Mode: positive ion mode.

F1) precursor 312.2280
81.0450 ... 50 "C4H5N2+", 95.0605 ... 16 "C5H7N2+", 107.0605 ... 25 "C6H7N2+"
124.0871 ... 37 "C6H10N3+", 125.0711 ... 40 "C6H9N2O+", 142.0977 ... 31 "C6H12N3O+"
276.2071 ... 8 "C16H26N3O+ (2 H2O lost)", 294.2174 ... 100 "C16H28N3O2+ (H2O lost)", 312.2279 ... 84 "C16H30N3O3+ (precursor)"
ID: Likely formula C16H29N3O3 ([M+H]+, ion C16H30N3O3+). Estimated probability 0.82. Elutes at 474 s.
Candidates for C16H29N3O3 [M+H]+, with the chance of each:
  O=C(CCCCCCCCCO)NC(CO)Cc1cnc[nH]1 (in silico) 0.13
  none of these 0.87

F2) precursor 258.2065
70.0655 ... 3 "C4H8N+", 79.0545 ... 4 "C6H7+", 81.0702 ... 11 "C6H9+"
83.0857 ... 3 "C6H11+", 86.0967 ... 2 "C5H12N+", 91.0546 ... 2 "C7H7+"
93.0701 ... 8 "C7H9+", 95.0857 ... 15 "C7H11+", 97.1013 ... 3 "C7H13+"
107.0857 ... 3 "C8H11+", 109.1013 ... 6 "C8H13+", 121.1013 ... 7 "C9H13+"
131.0857 ... 2 "C10H11+", 135.1168 ... 3 "C10H15+", 156.1387 ... 2 "C9H18NO+"
177.1642 ... 1 "C13H21+ (CH7NO3 lost)", 187.1482 ... 2 "C14H19+ (H9NO3 lost)", 194.1905 ... 3 "C13H24N+ (CH2O2 + H2O lost)"
196.2062 ... 8 "C13H26N+ (CH2O3 lost)", 222.1858 ... 6 "C14H24NO+ (2 H2O lost)", 240.1960 ... 15 "C14H26NO2+ (H2O lost)"
258.2065 ... 100 "C14H28NO3+ (precursor)"
ID: Likely formula C14H27NO3 ([M+H]+, ion C14H28NO3+). Estimated probability 0.97. Elutes at 476 s.
Candidates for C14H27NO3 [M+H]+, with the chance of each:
  14-amino-14-oxotetradecanoic acid, NC(=O)CCCCCCCCCCCCC(=O)O (in silico) 0.15
  none of these 0.85

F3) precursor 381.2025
70.0655 ... 5 "C4H8N+", 72.0812 ... 4 "C4H10N+", 86.0966 ... 3
103.0543 ... 10 "C8H7+", 120.0809 ... 4 "C8H10N+", 131.0493 ... 100 "C9H7O+"
150.0916 ... 10 "C9H12NO+", 155.0431 ... 3, 200.1072 ... 9 "C13H14NO+"
202.1228 ... 17 "C13H16NO+", 219.1497 ... 4, 268.1265 ... 3
285.1598 ... 3, 297.1595 ... 43 "C18H21N2O2+ (CH8O4 lost)", 327.1704 ... 6 "C19H23N2O3+ (3 H2O lost)"
345.1813 ... 4 "C19H25N2O4+ (2 H2O lost)", 363.1920 ... 7 "C19H27N2O5+ (H2O lost)", 381.2076 ... 9
ID: Likely formula C19H28N2O6 ([M+H]+, ion C19H29N2O6+). Estimated probability 0.96. Elutes at 478 s.
Candidates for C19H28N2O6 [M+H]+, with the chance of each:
  O=C(C=Cc1ccccc1)NCCCCNCC(=O)C(O)C(O)C(O)CO (in silico) 0.19
  none of these 0.81

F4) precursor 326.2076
70.0655 ... 2, 81.0450 ... 52 "C4H5N2+", 83.0607 ... 2
86.0966 ... 2, 95.0605 ... 17 "C5H7N2+", 107.0605 ... 27 "C6H7N2+"
124.0871 ... 40 "C6H10N3+", 125.0711 ... 40 "C6H9N2O+", 142.0977 ... 29 "C6H12N3O+"
163.0392 ... 8 "C9H7O3+", 164.0426 ... 10, 164.0709 ... 2
248.1762 ... 6 "C14H22N3O+ (C2H6O3 lost)", 266.1863 ... 6 "C14H24N3O2+ (C2H4O2 lost)", 308.1966 ... 100 "C16H26N3O3+ (H2O lost)"
326.2076 ... 71 "C16H28N3O4+ (precursor)"
ID: Likely formula C16H27N3O4 ([M+H]+, ion C16H28N3O4+). Likely class: Fatty Acyls. Estimated probability 0.95. Elutes at 479 s.

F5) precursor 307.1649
84.0810 ... 14 "C5H10N+", 91.0543 ... 3, 98.0966 ... 4
119.0493 ... 13 "C8H7O+", 130.0865 ... 14 "C6H12NO2+", 147.0443 ... 100 "C9H7O2+"
161.1288 ... 39 "C7H17N2O2+", 307.1651 ... 11 "C16H23N2O4+ (precursor)"
ID: Likely formula C16H22N2O4 ([M+H]+, ion C16H23N2O4+). Estimated probability 0.99. Elutes at 480 s.

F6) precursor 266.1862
79.0546 ... 2, 81.0450 ... 52 "C4H5N2+", 83.0605 ... 3
95.0605 ... 16 "C5H7N2+", 107.0605 ... 23 "C6H7N2+", 124.0871 ... 31 "C6H10N3+"
125.0711 ... 41 "C6H9N2O+", 142.0977 ... 23 "C6H12N3O+", 174.0554 ... 6
175.0591 ... 2, 202.0500 ... 14, 203.0534 ... 4
220.0609 ... 13, 248.0555 ... 8, 248.1759 ... 100 "C14H22N3O+ (H2O lost)"
266.1865 ... 39 "C14H24N3O2+ (precursor)"
ID: Formula only (level 4): C14H23N3O2, [M+H]+. Elutes at 480 s.

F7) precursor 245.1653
72.0812 ... 100 "C4H10N+", 86.0967 ... 78 "C5H12N+", 98.0966 ... 8 "C6H12N+"
103.0544 ... 3, 131.0493 ... 23 "C9H7O+", 132.1021 ... 11
146.1178 ... 48, 185.1651 ... 4, 202.1229 ... 5 "C13H16NO+ (C2H5N lost)"
245.1649 ... 9 "C15H21N2O+ (precursor)"
ID: Ion formula C15H21N2O+; adduct and structure open. Estimated probability 0.97. Elutes at 481 s.
Candidates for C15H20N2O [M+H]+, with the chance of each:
  N-(1-methylpiperidin-4-yl)-3-phenylprop-2-enamide, CN1CCC(NC(=O)C=Cc2ccccc2)CC1 0.31
  none of these 0.69

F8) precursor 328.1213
70.0655 ... 30 "C4H8N+", 75.0266 ... 19 "C3H7S+", 91.0214 ... 34 "C3H7OS+"
91.0543 ... 13 "C7H7+", 97.0286 ... 17 "C5H5O2+", 103.0214 ... 11 "C4H7OS+"
103.0544 ... 13 "C8H7+", 105.0700 ... 13 "C8H9+", 120.0809 ... 100 "C8H10N+"
127.0214 ... 34 "C6H7OS+", 132.0810 ... 48 "C9H10N+", 134.0968 ... 11 "C9H12N+"
144.0810 ... 11 "C10H10N+", 145.0320 ... 26 "C6H9O2S+", 162.0916 ... 30 "C10H12NO+"
163.0426 ... 74 "C6H11O3S+", 166.0865 ... 33 "C9H12NO2+", 198.0915 ... 11 "C13H12NO+"
208.0974 ... 12 "C11H14NO3+", 244.0971 ... 31 "C14H14NO3+ (CH8O2S lost)", 282.1157 ... 19 "C14H20NO3S+ (CH2O2 lost)"
328.1199 ... 20 "C15H22NO5S+ (precursor)"
ID: Likely formula C15H21NO5S ([M+H]+, ion C15H22NO5S+). Likely class: Carboxylic acids and derivatives. Estimated probability 0.92. Elutes at 483 s.

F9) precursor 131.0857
85.0478 ... 2, 91.0544 ... 32 "C7H7+ (C3H4 lost)", 95.0493 ... 4
103.0544 ... 69 "C8H7+ (C2H4 lost)", 115.0544 ... 3, 116.0622 ... 10 "C9H8+•"
129.0701 ... 9, 131.0857 ... 100 "C10H11+ (precursor)"
ID: Ion formula C10H11+; adduct and structure open. Estimated probability 1.00. Elutes at 483 s.

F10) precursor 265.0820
84.0446 ... 8 "C4H6NO+", 118.0652 ... 9 "C8H8N+", 126.0551 ... 4 "C6H8NO2+"
130.0501 ... 5 "C5H8NO3+", 136.0395 ... 59 "C7H6NO2+", 146.0602 ... 9 "C9H8NO+"
174.0552 ... 46 "C10H8NO2+ (C2H5NO3 lost)", 201.0661 ... 6 "C11H9N2O2+ (CH2O2 + H2O lost)", 202.0500 ... 100 "C11H8NO3+ (CH5NO2 lost)"
230.0451 ... 5 "C12H8NO4+ (H2O + NH3 lost)", 247.0715 ... 18 "C12H11N2O4+ (H2O lost)", 248.0555 ... 42 "C12H10NO5+ (NH3 lost)"
ID: Ion formula C12H13N2O5+; adduct and structure open. Likely class: Carboxylic acids and derivatives. Estimated probability 1.00. Elutes at 484 s.

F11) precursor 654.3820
70.0655 ... 100 "C4H8N+", 72.0811 ... 5 "C4H10N+", 86.0966 ... 3
131.0815 ... 5 "C5H11N2O2+", 132.1020 ... 4, 141.1024 ... 6 "C7H13N2O+"
159.0767 ... 3, 169.0974 ... 6 "C8H13N2O2+", 169.1338 ... 43 "C9H17N2O+"
197.1287 ... 24 "C10H17N2O2+", 229.1551 ... 60 "C11H21N2O3+", 238.1190 ... 3
256.1290 ... 6 "C11H18N3O4+", 268.1656 ... 19 "C13H22N3O3+", 300.1913 ... 9 "C14H26N3O4+"
327.2036 ... 3, 337.1872 ... 11, 355.1985 ... 7 "C16H27N4O5+"
398.2404 ... 5, 408.2250 ... 13, 426.2356 ... 15 "C19H32N5O6+"
496.3144 ... 8 "C24H42N5O6+"
ID: Likely formula C30H51N7O9 ([M+H]+, ion C30H52N7O9+). Likely class: Polypeptides. Estimated probability 0.99. Elutes at 485 s.

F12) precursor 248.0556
86.0600 ... 2, 118.0653 ... 12 "C8H8N+", 146.0602 ... 11 "C9H8NO+"
174.0552 ... 51 "C10H8NO2+ (C2H2O3 lost)", 202.0501 ... 100 "C11H8NO3+ (CH2O2 lost)", 230.0446 ... 4
248.0551 ... 23 "C12H10NO5+ (precursor)"
ID: Ion formula C12H10NO5+; adduct and structure open. Estimated probability 1.00. Elutes at 485 s.

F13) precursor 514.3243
70.0655 ... 100 "C4H8N+", 72.0811 ... 10 "C4H10N+", 74.0603 ... 3
86.0966 ... 18 "C5H12N+", 101.0712 ... 4 "C4H9N2O+", 141.1024 ... 6 "C7H13N2O+"
142.1229 ... 2, 143.1181 ... 2, 169.0974 ... 7 "C8H13N2O2+"
169.1336 ... 3, 173.1287 ... 11 "C8H17N2O2+", 183.1497 ... 3
187.1081 ... 13 "C8H15N2O3+", 187.1443 ... 32 "C9H19N2O2+", 201.1235 ... 6 "C9H17N2O3+"
215.1395 ... 54 "C10H19N2O3+", 229.1550 ... 67 "C11H21N2O3+", 286.1762 ... 3
300.1915 ... 15 "C14H26N3O4+", 314.2072 ... 3
ID: Likely formula C24H43N5O7 ([M+H]+, ion C24H44N5O7+). Likely class: Polypeptides. Estimated probability 0.97. Elutes at 486 s.

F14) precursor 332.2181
72.0811 ... 40 "C4H10N+", 86.0966 ... 54 "C5H12N+", 87.0555 ... 14 "C3H7N2O+"
114.0915 ... 17 "C6H12NO+", 132.1019 ... 3, 146.1178 ... 46 "C7H16NO2+"
153.0662 ... 2, 159.1131 ... 100 "C7H15N2O2+", 173.1287 ... 14 "C8H17N2O2+"
187.1080 ... 20 "C8H15N2O3+", 199.0716 ... 4, 201.1235 ... 3
ID: Likely formula C15H29N3O5 ([M+H]+, ion C15H30N3O5+). Estimated probability 0.99. Elutes at 486 s.

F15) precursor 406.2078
70.0656 ... 100, 85.0286 ... 5 "C4H5O2+", 85.0650 ... 18 "C5H9O+"
86.0967 ... 14, 95.0495 ... 4 "C6H7O+", 112.0759 ... 8
131.0857 ... 11 "C10H11+", 136.0759 ... 4, 145.1014 ... 5 "C11H13+"
147.0444 ... 3, 149.0965 ... 11 "C10H13O+", 163.1121 ... 5 "C11H15O+"
167.1070 ... 6 "C10H15O2+", 183.1496 ... 32, 191.1069 ... 15 "C12H15O2+"
196.0972 ... 7 "C10H14NO3+", 209.1176 ... 19 "C12H17O3+", 211.1445 ... 14
227.1283 ... 24 "C12H19O4+", 245.0956 ... 4, 274.1288 ... 6 "C12H20NO6+"
293.1496 ... 5
ID: Ion formula C18H32NO9+; adduct and structure open. Estimated probability 0.97. Elutes at 489 s.

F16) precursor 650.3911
70.0656 ... 33 "C4H8N+", 84.0809 ... 8 "C5H10N+", 85.0287 ... 16 "C4H5O2+"
86.0966 ... 11 "C5H12N+", 97.0286 ... 10 "C5H5O2+", 100.0760 ... 7 "C5H10NO+"
120.0812 ... 9 "C8H10N+", 121.0650 ... 16 "C8H9O+", 121.1014 ... 10 "C9H13+"
133.1015 ... 9 "C10H13+", 147.1171 ... 10 "C11H15+", 157.1015 ... 16 "C12H13+"
159.1170 ... 11 "C12H15+", 161.0962 ... 7 "C11H13O+", 253.1951 ... 33 "C19H25+"
271.2058 ... 32 "C19H27O+", 381.2798 ... 21 "C26H37O2+", 410.3060 ... 37 "C27H40NO2+"
428.3171 ... 38 "C27H42NO3+", 470.3283 ... 13 "C29H44NO4+", 590.3700 ... 100 "C33H52NO8+ (C2H4O2 lost)"
650.3926 ... 78 "C35H56NO10+ (precursor)"
ID: Likely formula C35H55NO10 ([M+H]+, ion C35H56NO10+). Likely class: Steroids and steroid derivatives. Estimated probability 0.97. Elutes at 490 s.

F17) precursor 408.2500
70.0656 ... 4 "C4H8N+", 72.0812 ... 21 "C4H10N+", 84.0446 ... 7 "C4H6NO+"
86.0967 ... 100 "C5H12N+", 116.0167 ... 5, 119.0494 ... 4 "C8H7O+"
120.0810 ... 22 "C8H10N+", 121.0843 ... 4, 136.0759 ... 46 "C8H10NO+"
137.0599 ... 8 "C8H9O2+", 162.0224 ... 4, 179.0705 ... 15 "C10H11O3+"
185.1652 ... 34 "C10H21N2O+", 196.0972 ... 28 "C10H14NO3+", 213.1602 ... 12 "C11H21N2O2+"
215.1396 ... 6 "C10H19N2O3+", 243.1339 ... 4, 245.0958 ... 7
246.0988 ... 14, 249.1236 ... 4, 249.1601 ... 13 "C14H21N2O2+"
295.1653 ... 6 "C15H23N2O4+"
ID: Likely formula C21H33N3O5 ([M+H]+, ion C21H34N3O5+). Likely class: Polypeptides. Estimated probability 0.98. Elutes at 492 s.

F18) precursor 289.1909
72.0811 ... 6 "C4H10N+", 103.0543 ... 12 "C8H7+", 131.0494 ... 100 "C9H7O+"
142.1229 ... 10 "C8H16NO+", 202.1230 ... 34 "C13H16NO+ (C4H9NO lost)", 271.1075 ... 2
271.1805 ... 3, 289.1909 ... 47 "C17H25N2O2+ (precursor)"
ID: Likely formula C17H24N2O2 ([M+H]+, ion C17H25N2O2+). Estimated probability 0.96. Elutes at 492 s.
Candidates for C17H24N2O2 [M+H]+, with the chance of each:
  CC(C)C(=O)NCCCCNC(=O)C=Cc1ccccc1 0.17
  none of these 0.83

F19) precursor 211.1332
79.0545 ... 5 "C6H7+", 81.0701 ... 12 "C6H9+", 83.0494 ... 4 "C5H7O+"
85.0650 ... 6 "C5H9O+", 91.0544 ... 18 "C7H7+", 93.0700 ... 17 "C7H9+"
95.0493 ... 9 "C6H7O+", 105.0701 ... 21 "C8H9+", 107.0856 ... 7 "C8H11+"
109.0649 ... 19 "C7H9O+", 109.1013 ... 6 "C8H13+", 119.0857 ... 7 "C9H11+ (C3H8O3 lost)"
131.0858 ... 8 "C10H11+ (C2H8O3 lost)", 133.1013 ... 100 "C10H13+ (C2H6O3 lost)", 137.0599 ... 9 "C8H9O2+ (C4H10O lost)"
147.1170 ... 23 "C11H15+ (CH2O2 + H2O lost)", 151.1120 ... 63 "C10H15O+ from *C1CCC(=O)C1CC=CCC", 155.0705 ... 18 "C8H11O3+ from *CC1C(=O)CCC1CC(=O)O"
165.1276 ... 5 "C11H17O+ (CH2O2 lost)", 175.1121 ... 10 "C12H15O+ (2 H2O lost)", 193.1226 ... 25 "C12H17O2+ (H2O lost)"
211.1332 ... 18 "C12H19O3+ (precursor)"
ID: [M+H]+ of Jasmonic acid (C12H18O3); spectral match. CCC=CCC1C(=O)CCC1CC(=O)O. Class: Lipids and lipid-like molecules / Fatty Acyls. Elutes at 493 s.

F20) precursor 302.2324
79.0546 ... 5 "C6H7+", 81.0702 ... 9 "C6H9+", 93.0701 ... 8 "C7H9+"
95.0857 ... 8 "C7H11+", 98.0602 ... 4 "C5H8NO+", 107.0858 ... 5 "C8H11+"
109.1015 ... 5 "C8H13+", 121.1014 ... 4 "C9H13+", 135.1170 ... 4 "C10H15+"
137.0236 ... 7, 153.0186 ... 7, 165.0187 ... 5
170.1541 ... 6 "C10H20NO+", 201.0553 ... 4, 229.0500 ... 11
240.2326 ... 39 "C15H30NO+ (CH2O3 lost)", 248.2008 ... 4 "C16H26NO+ (3 H2O lost)", 252.1597 ... 4
257.0448 ... 6, 266.2116 ... 9 "C16H28NO2+ (2 H2O lost)", 284.2221 ... 23 "C16H30NO3+ (H2O lost)"
302.2324 ... 100 "C16H32NO4+ (precursor)"
ID: Level 4: C16H31NO4 | [M+H]+. Elutes at 498 s.

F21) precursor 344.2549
72.0812 ... 100 "C4H10N+", 86.0967 ... 28 "C5H12N+", 132.1021 ... 3
146.1178 ... 23 "C7H16NO2+", 171.1496 ... 44 "C9H19N2O+", 185.1653 ... 7 "C10H21N2O+"
199.1444 ... 17 "C10H19N2O2+", 213.1601 ... 3, 245.1864 ... 4 "C12H25N2O3+ (C5H9NO lost)"
ID: Likely formula C17H33N3O4 ([M+H]+, ion C17H34N3O4+). Likely class: Polypeptides. Estimated probability 1.00. Elutes at 500 s.
Candidates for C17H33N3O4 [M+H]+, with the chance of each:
  CCC(C)C(NC(=O)C(NC(=O)C(N)C(C)C)C(C)C)C(=O)OC (in silico) 0.10
  none of these 0.90

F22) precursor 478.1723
70.0656 ... 14 "C4H8N+", 72.0811 ... 3, 84.0812 ... 3
85.0286 ... 4, 86.0966 ... 7 "C5H12N+", 117.0338 ... 2
135.0443 ... 7 "C8H7O2+", 137.0600 ... 16 "C8H9O2+", 145.0286 ... 9 "C9H5O2+"
154.0866 ... 9 "C8H12NO2+", 162.1274 ... 2, 163.0393 ... 100 "C9H7O3+"
263.1390 ... 3, 316.1174 ... 20 "C17H18NO5+"
ID: Likely formula C23H27NO10 ([M+H]+, ion C23H28NO10+). Likely class: Organooxygen compounds. Estimated probability 0.96. Elutes at 501 s.
Candidates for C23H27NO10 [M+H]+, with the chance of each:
  O=C(C=Cc1ccc(O)c(O)c1)NCCc1ccc(OC2OC(CO)C(O)C(O)C2O)c(O)c1 (in silico) 0.09
  O=C(C=Cc1ccc(O)c(OC2OC(CO)C(O)C(O)C2O)c1)NCCc1ccc(O)c(O)c1 (in silico) 0.07
  O=C(C=Cc1ccc(OC2OC(CO)C(O)C(O)C2O)c(O)c1)NCCc1ccc(O)c(O)c1 (in silico) 0.03
  none of these 0.81

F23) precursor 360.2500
70.0656 ... 9 "C4H8N+", 74.0604 ... 12 "C3H8NO+", 84.0447 ... 5 "C4H6NO+"
86.0967 ... 59 "C5H12N+", 101.0712 ... 22 "C4H9N2O+", 126.1280 ... 2
142.1230 ... 8 "C8H16NO+", 143.1182 ... 8 "C7H15N2O+", 146.1178 ... 27 "C7H16NO2+"
169.1340 ... 2, 187.1445 ... 100 "C9H19N2O2+", 215.1397 ... 22 "C10H19N2O3+"
259.2016 ... 3
ID: Likely formula C17H33N3O5 ([M+H]+, ion C17H34N3O5+). Likely class: Polypeptides. Estimated probability 1.00. Elutes at 502 s.

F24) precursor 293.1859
86.0967 ... 99 "C5H12N+", 120.0810 ... 100 "C8H10N+", 121.0650 ... 4
131.0493 ... 2, 146.1180 ... 2, 163.0757 ... 4
180.1023 ... 91 "C10H14NO2+", 233.1654 ... 3, 293.1859 ... 5 "C16H25N2O3+ (precursor)"
ID: Ion formula C16H25N2O3+; adduct and structure open. Likely class: Carboxylic acids and derivatives. Estimated probability 1.00. Elutes at 503 s.

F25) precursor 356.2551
70.0656 ... 100 "C4H8N+", 81.0703 ... 2, 86.0967 ... 26 "C5H12N+"
98.0603 ... 3 "C5H8NO+", 130.0863 ... 2 "C6H12NO2+", 146.1177 ... 8 "C7H16NO2+"
183.1495 ... 15 "C10H19N2O+", 211.1446 ... 14 "C11H19N2O2+", 243.1707 ... 80 "C12H23N2O3+"
356.2543 ... 12 "C18H34N3O4+ (precursor)"
ID: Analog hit: diprotin A | CCC(C)C(N)C(=O)N1CCCC1C(=O)NC(C(=O)O)C(C)CC | [M+H]+ | delta +14.0157 | +CH2. That gives C18H33N3O4 ([M+H]+). Likely change: one more CH2 (methylated form or homolog). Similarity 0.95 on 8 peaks. Elutes at 504 s.

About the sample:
Species: Solanum lycopersicum
Instrument: Q Exactive
Preparation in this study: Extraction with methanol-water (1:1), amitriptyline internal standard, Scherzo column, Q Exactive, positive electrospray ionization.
Sample: method: Scherzo column, positive ESI, Q Exactive; material: Locular Tissue; extract: methanol-water (1:1)
Study: Tomato Endophyte Positive Mode
Tags: Tomato, Endophyte
